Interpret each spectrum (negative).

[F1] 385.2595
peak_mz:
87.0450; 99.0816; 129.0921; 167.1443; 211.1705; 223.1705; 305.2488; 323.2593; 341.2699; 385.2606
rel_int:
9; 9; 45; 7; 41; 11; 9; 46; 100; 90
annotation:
C4H7O2-; C6H11O-; C7H13O2-; C11H19O-; C13H23O2-; C14H23O2-; C20H33O2- (CH4O4 lost); C20H35O3- (CH2O3 lost); C20H37O4- (CO2 lost); C21H37O6- precursor
Interpretation: Ion C21H37O6-, likely [M-H]- of C21H38O6; structure open. Class: Fatty Acyls. Confidence 0.99.

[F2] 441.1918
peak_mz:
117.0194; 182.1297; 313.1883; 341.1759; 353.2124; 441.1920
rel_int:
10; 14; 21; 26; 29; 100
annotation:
C4H5O4-; -; -; C21H25O4-; C23H29O3- (C2O4 lost); C25H29O7- precursor
Interpretation: Ion formula C25H29O7-; adduct and structure open. Confidence 0.94.

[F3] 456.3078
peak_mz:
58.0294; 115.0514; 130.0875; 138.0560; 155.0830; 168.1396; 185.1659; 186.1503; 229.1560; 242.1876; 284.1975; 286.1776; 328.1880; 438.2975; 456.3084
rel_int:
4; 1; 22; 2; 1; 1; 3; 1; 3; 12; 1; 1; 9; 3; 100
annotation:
C2H4NO-; C4H7N2O2-; C6H12NO2-; C7H8NO2-; -; -; C10H21N2O-; C10H20NO2-; C11H21N2O3-; C12H24N3O2-; C14H26N3O3-; C13H24N3O4-; C15H26N3O5-; C23H40N3O5- (H2O lost); C23H42N3O6- precursor
Interpretation: Ion C23H42N3O6-, likely [M-H]- of C23H43N3O6; structure open. Confidence 0.99.

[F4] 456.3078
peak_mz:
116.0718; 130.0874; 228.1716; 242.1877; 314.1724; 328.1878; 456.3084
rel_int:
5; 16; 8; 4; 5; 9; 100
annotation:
C5H10NO2-; C6H12NO2-; C11H22N3O2-; C12H24N3O2-; C14H24N3O5-; C15H26N3O5-; C23H42N3O6- precursor
Interpretation: Ion C23H42N3O6-, likely [M-H]- of C23H43N3O6; structure open. Confidence 0.86.

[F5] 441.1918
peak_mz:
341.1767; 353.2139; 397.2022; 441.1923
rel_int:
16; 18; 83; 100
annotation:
C21H25O4-; -; C24H29O5- (CO2 lost); C25H29O7- precursor
Interpretation: Ion formula C25H29O7-; adduct and structure open. Confidence 1.00.
